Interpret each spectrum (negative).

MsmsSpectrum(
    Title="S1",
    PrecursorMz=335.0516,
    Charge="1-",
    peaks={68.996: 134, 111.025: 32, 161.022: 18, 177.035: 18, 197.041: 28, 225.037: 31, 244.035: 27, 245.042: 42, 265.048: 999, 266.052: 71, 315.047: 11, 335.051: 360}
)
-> Ion C15H9F6O2-, likely [M-H]- of C15H10F6O2; structure open. Collision energy 27.5.
Structure candidates for C15H10F6O2 [M-H]-, most likely first: 0.34 Bisphenol AF, Oc1ccc(C(c2ccc(O)cc2)(C(F)(F)F)C(F)(F)F)cc1 | 0.66 not listed
Peak formulas, by exact mass: 68.996: CF3- | 265.048: C14H8F3O2- (loss of CHF3) | 335.051: precursor

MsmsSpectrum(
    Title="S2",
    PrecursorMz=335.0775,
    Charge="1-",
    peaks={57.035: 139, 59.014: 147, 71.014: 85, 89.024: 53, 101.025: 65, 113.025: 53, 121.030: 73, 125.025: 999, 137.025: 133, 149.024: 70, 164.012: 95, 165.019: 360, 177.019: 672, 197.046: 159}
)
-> Ion C16H15O8-, likely [M-H]- of C16H16O8; structure open. Collision energy 27.5.
Peak formulas, by exact mass: 57.035: C3H5O- | 59.014: C2H3O2- | 71.014: C3H3O2- | 89.024: C3H5O3- | 101.025: C4H5O3- | 113.025: C5H5O3- | 121.030: C7H5O2- | 125.025: C6H5O3- | 137.025: C7H5O3- | 149.024: C8H5O3- | 165.019: C8H5O4- | 177.019: C9H5O4- | 197.046: C9H9O5-

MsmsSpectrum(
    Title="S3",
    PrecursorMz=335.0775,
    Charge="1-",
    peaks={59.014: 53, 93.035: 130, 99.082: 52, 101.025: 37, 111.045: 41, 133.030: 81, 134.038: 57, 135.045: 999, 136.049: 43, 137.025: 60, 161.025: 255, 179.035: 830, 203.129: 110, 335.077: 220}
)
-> Ion C16H15O8-, likely [M-H]- of C16H16O8; structure open. Collision energy 27.5.
Structure candidates for C16H16O8 [M-H]-, most likely first: 0.30 Dattelic acid, O=C(C=Cc1ccc(O)c(O)c1)OC1CC(C(=O)O)=CC(O)C1O | 0.10 O=C(C=Cc1ccc(O)c(O)c1)OC12CC(O)C(O)C(C1)OC2=O | 0.05 3-Caffeoylquinic acid lactone, O=C(C=Cc1ccc(O)c(O)c1)OC1CC2(O)CC(OC2=O)C1O | 0.05 4-o-caffeoylshikimic acid, O=C(C=Cc1ccc(O)c(O)c1)OC1C(O)C=C(C(=O)O)CC1O | 0.04 O=C(C=Cc1ccc(O)c(O)c1)OC1CC2(O)CC(O)C1OC2=O | 0.46 not listed
Peak formulas, by exact mass: 59.014: C2H3O2- | 93.035: C6H5O- | 111.045: C6H7O2- | 133.030: C8H5O2- | 135.045: C8H7O2- | 137.025: C7H5O3- | 161.025: C9H5O3- | 179.035: C9H7O4- | 335.077: precursor

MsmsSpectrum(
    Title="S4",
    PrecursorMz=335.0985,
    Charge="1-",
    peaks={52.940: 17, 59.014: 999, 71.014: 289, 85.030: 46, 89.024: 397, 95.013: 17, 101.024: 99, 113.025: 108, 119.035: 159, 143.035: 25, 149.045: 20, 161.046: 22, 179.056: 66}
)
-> Ion formula C13H19O10-; adduct and structure open. Collision energy 27.5.
Peak formulas, by exact mass: 59.014: C2H3O2- | 71.014: C3H3O2- | 85.030: C4H5O2- | 89.024: C3H5O3- | 101.024: C4H5O3- | 113.025: C5H5O3- | 119.035: C4H7O4- | 179.056: C6H11O6-

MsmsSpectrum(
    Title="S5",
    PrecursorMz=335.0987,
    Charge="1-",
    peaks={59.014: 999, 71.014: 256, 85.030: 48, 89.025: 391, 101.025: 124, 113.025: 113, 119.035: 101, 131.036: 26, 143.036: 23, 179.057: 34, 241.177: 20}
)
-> Ion C13H19O10-, likely [M-H]- of C13H20O10; structure open. Collision energy 27.5.
Peak formulas, by exact mass: 59.014: C2H3O2- | 71.014: C3H3O2- | 85.030: C4H5O2- | 89.025: C3H5O3- | 101.025: C4H5O3- | 113.025: C5H5O3- | 119.035: C4H7O4-

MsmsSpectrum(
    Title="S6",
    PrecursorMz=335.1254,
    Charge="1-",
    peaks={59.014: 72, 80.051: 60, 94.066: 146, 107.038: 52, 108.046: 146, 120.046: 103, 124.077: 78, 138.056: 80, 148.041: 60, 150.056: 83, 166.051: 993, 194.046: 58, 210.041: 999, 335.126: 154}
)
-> Ion C16H19N2O6-, likely [M-H]- of C16H20N2O6; structure open. Collision energy 27.5.
Peak formulas, by exact mass: 59.014: C2H3O2- | 80.051: C5H6N- | 94.066: C6H8N- | 108.046: C6H6NO- | 120.046: C7H6NO- | 124.077: C7H10NO- | 138.056: C7H8NO2- | 148.041: C8H6NO2- | 150.056: C8H8NO2- | 166.051: C8H8NO3- | 194.046: C9H8NO4- | 210.041: C9H8NO5- | 335.126: precursor

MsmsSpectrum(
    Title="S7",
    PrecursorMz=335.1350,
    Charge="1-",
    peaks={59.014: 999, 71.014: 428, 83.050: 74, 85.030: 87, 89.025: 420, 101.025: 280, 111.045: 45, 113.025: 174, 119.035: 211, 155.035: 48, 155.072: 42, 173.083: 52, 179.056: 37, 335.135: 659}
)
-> Level 3: related to the [M-H]- ion of 2-methylidene-4-[(2R,3R,4S,5S,6R)-3,4,5-trihydroxy-6-(hydroxymethyl)oxan-2-yl]oxybutanoic acid, C=C(CCOC1OC(CO)C(O)C(O)C1O)C(=O)O, with +C3H6O (+58.0419 Da). Likely C14H24O9, observed as [M-H]-. Collision energy 27.5.
Peak formulas, by exact mass: 59.014: C2H3O2- | 71.014: C3H3O2- | 85.030: C4H5O2- | 89.025: C3H5O3- | 101.025: C4H5O3- | 113.025: C5H5O3- | 119.035: C4H7O4- | 155.072: C8H11O3- | 173.083: C8H13O4- | 335.135: precursor

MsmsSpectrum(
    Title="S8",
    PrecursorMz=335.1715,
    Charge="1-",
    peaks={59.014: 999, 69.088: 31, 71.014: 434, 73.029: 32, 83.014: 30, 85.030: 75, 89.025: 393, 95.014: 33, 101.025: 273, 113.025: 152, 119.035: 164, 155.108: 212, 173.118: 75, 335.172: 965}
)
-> Ion C15H27O8-, likely [M-H]- of C15H28O8; structure open. Class: Fatty Acyls. Collision energy 27.5.
Peak formulas, by exact mass: 59.014: C2H3O2- | 71.014: C3H3O2- | 85.030: C4H5O2- | 89.025: C3H5O3- | 101.025: C4H5O3- | 113.025: C5H5O3- | 119.035: C4H7O4- | 155.108: C9H15O2- | 173.118: C9H17O3- | 335.172: precursor

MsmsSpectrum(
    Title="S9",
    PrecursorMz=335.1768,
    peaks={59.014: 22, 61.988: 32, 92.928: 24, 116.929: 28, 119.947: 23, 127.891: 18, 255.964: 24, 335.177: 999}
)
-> No confident match or formula. Collision energy 27.5.

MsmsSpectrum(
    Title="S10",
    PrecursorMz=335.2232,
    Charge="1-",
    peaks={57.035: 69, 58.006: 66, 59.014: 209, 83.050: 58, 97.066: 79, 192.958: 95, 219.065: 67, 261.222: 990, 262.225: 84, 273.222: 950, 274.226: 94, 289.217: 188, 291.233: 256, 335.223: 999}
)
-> Ion formula C20H31O4-; adduct and structure open. Collision energy 27.5.
Peak formulas, by exact mass: 57.035: C3H5O- | 59.014: C2H3O2- | 83.050: C5H7O- | 97.066: C6H9O- | 261.222: C18H29O- (loss of C2H2O3) | 273.222: C19H29O- (loss of CH2O3) | 289.217: C19H29O2- (loss of CH2O2) | 291.233: C19H31O2- (loss of CO2) | 335.223: precursor

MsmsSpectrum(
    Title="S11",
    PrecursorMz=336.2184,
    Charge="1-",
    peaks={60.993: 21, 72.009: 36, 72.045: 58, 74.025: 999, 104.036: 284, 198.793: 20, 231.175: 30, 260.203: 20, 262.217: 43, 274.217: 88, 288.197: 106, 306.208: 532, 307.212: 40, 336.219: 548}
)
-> Ion C19H30NO4-, likely [M-H]- of C19H31NO4; structure open. Collision energy 27.5.
Peak formulas, by exact mass: 72.045: C3H6NO- | 74.025: C2H4NO2- | 104.036: C3H6NO3- | 262.217: C17H28NO- (loss of C2H2O3) | 274.217: C18H28NO- (loss of CH2O3) | 288.197: C18H26NO2- (loss of CH4O2) | 306.208: C18H28NO3- (loss of CH2O) | 336.219: precursor

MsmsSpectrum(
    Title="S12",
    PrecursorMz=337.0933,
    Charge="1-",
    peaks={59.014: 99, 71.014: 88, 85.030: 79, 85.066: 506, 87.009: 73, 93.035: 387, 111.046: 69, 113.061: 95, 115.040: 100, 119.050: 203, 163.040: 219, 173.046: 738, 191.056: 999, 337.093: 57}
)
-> C16H18O8, [M-H]-: 1,3,4-trihydroxy-5-[(E)-3-(4-hydroxyphenyl)prop-2-enoyl]oxycyclohexane-1-carboxylic acid or an isomer (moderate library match). O=C(C=Cc1ccc(O)cc1)OC1CC(O)(C(=O)O)CC(O)C1O Ambiguous: 4-P-Coumaroylquinic acid (O=C(C=Cc1ccc(O)cc1)OC1C(O)CC(O)(C(=O)O)CC1O) fits too. Collision energy 27.5.
Peak formulas, by exact mass: 93.035: C6H5O- | 111.046: C6H7O2- | 163.040: C9H7O3- | 173.046: C7H9O5- | 191.056: C7H11O6- | 337.093: precursor

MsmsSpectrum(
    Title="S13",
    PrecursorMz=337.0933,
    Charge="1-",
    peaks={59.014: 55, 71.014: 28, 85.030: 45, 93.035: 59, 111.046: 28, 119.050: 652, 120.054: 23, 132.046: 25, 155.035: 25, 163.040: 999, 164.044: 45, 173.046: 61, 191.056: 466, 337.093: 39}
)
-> Neutral formula C16H18O8 ([M-H]-); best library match 1,3,4-trihydroxy-5-[(E)-3-(4-hydroxyphenyl)prop-2-enoyl]oxycyclohexane-1-carboxylic acid, SMILES O=C(C=Cc1ccc(O)cc1)OC1CC(O)(C(=O)O)CC(O)C1O. Collision energy 27.5.
Peak formulas, by exact mass: 85.030: C4H5O2- | 93.035: C6H5O- (piece *c1ccc(O)cc1) | 111.046: C6H7O2- | 119.050: C8H7O- (piece *C=Cc1ccc(O)cc1) | 155.035: C7H7O4- | 163.040: C9H7O3- coumarate | 173.046: C7H9O5- (piece *C1CC(O)(C(=O)O)CC(O)C1O) | 191.056: C7H11O6- quinate | 337.093: precursor

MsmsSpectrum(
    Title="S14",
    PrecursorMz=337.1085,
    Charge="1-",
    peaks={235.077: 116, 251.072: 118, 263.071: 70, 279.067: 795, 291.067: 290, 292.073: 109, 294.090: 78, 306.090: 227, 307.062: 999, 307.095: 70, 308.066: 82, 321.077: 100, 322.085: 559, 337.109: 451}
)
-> Ion C20H17O5-, likely [M-H]- of C20H18O5; structure open. Collision energy 27.5.
Peak formulas, by exact mass: 235.077: C16H11O2- | 251.072: C16H11O3- (loss of C4H6O2) | 263.071: C17H11O3- (loss of C3H6O2) | 279.067: C17H11O4- (loss of C3H6O) | 291.067: C18H11O4- (loss of C2H6O) | 306.090: C19H14O4-• | 307.062: C18H11O5- (loss of C2H6) | 321.077: C19H13O5- (loss of CH4) | 322.085: C19H14O5-• | 337.109: precursor

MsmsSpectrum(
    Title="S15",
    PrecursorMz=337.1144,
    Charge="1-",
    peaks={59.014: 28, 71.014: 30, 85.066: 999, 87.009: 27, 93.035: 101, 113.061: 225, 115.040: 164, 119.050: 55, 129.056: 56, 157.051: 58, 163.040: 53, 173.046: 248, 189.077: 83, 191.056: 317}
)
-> Ion C13H21O10-, likely [M-H]- of C13H22O10; structure open. Collision energy 27.5.
Peak formulas, by exact mass: 85.066: C5H9O- | 93.035: C6H5O- | 113.061: C6H9O2- | 115.040: C5H7O3- | 119.050: C8H7O- | 129.056: C6H9O3- | 157.051: C7H9O4- | 163.040: C9H7O3- | 173.046: C7H9O5- | 189.077: C8H13O5- | 191.056: C7H11O6-

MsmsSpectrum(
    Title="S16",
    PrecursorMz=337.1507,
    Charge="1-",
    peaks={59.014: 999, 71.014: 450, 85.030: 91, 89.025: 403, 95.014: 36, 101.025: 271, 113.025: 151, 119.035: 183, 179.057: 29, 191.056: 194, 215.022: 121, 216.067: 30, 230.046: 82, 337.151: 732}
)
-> Ion C14H25O9-, likely [M-H]- of C14H26O9; structure open. Collision energy 27.5.
Peak formulas, by exact mass: 59.014: C2H3O2- | 71.014: C3H3O2- | 85.030: C4H5O2- | 89.025: C3H5O3- | 101.025: C4H5O3- | 113.025: C5H5O3- | 119.035: C4H7O4- | 191.056: C7H11O6- | 337.151: precursor

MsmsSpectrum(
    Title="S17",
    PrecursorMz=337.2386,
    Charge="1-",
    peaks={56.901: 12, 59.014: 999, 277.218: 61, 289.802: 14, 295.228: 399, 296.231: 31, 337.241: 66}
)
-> Ion C20H33O4-, likely [M-H]- of C20H34O4; structure open. Collision energy 27.5.
Structure candidates for C20H34O4 [M-H]-, most likely first: 0.14 9-acetyloxyoctadeca-10,12-dienoic acid, CCCCCC=CC=CC(CCCCCCCC(=O)O)OC(C)=O | 0.12 13-acetyloxyoctadeca-9,11-dienoic acid, CCCCCC(C=CC=CCCCCCCCC(=O)O)OC(C)=O | 0.06 8-acetyloxyoctadeca-9,12-dienoic acid, CCCCCC=CCC=CC(CCCCCCC(=O)O)OC(C)=O | 0.04 6-acetyloxyoctadeca-9,12-dienoic acid, CCCCCC=CCC=CCCC(CCCCC(=O)O)OC(C)=O | 0.64 not listed
Peak formulas, by exact mass: 59.014: C2H3O2- | 277.218: C18H29O2- (loss of C2H4O2) | 295.228: C18H31O3- (loss of C2H2O) | 337.241: precursor

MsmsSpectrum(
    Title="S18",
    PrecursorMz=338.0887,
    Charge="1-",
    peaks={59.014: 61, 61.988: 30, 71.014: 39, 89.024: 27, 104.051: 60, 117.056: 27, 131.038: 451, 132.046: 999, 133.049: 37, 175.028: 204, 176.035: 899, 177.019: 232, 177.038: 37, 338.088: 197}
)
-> Ion C15H16NO8-, likely [M-H]- of C15H17NO8; structure open. Collision energy 27.5.
Peak formulas, by exact mass: 59.014: C2H3O2- | 104.051: C7H6N- | 131.038: C8H5NO-• | 132.046: C8H6NO- | 175.028: C9H5NO3-• | 176.035: C9H6NO3- | 177.019: C9H5O4- | 338.088: precursor

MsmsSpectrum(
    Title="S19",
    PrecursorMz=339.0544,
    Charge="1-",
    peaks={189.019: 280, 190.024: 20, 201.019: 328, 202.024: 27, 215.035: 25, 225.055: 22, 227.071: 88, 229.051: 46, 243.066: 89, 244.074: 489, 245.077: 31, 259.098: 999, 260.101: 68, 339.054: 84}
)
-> Ion C15H15O7S-, likely [M-H]- of C15H16O7S; structure open. Class: Coumarins and derivatives. Collision energy 27.5.
Peak formulas, by exact mass: 227.071: C14H11O3- | 229.051: C13H9O4- | 243.066: C14H11O4- (loss of CH4O3S) | 244.074: C14H12O4-• | 259.098: C15H15O4- (loss of SO3) | 339.054: precursor

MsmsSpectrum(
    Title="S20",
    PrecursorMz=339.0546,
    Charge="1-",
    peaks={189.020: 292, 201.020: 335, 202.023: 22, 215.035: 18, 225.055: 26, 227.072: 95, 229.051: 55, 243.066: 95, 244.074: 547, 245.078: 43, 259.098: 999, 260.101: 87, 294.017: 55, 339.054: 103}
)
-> Ion C15H15O7S-, likely [M-H]- of C15H16O7S; structure open. Class: Coumarins and derivatives. Collision energy 27.5.
Peak formulas, by exact mass: 227.072: C14H11O3- | 229.051: C13H9O4- | 243.066: C14H11O4- (loss of CH4O3S) | 244.074: C14H12O4-• | 259.098: C15H15O4- (loss of SO3) | 339.054: precursor

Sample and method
Organism listed for the study: Clematis chinensis
Mass spectrometer: Q Exactive
Study: Reference metabolome of Clematis chinensis, several tissues, redundant spectra removed
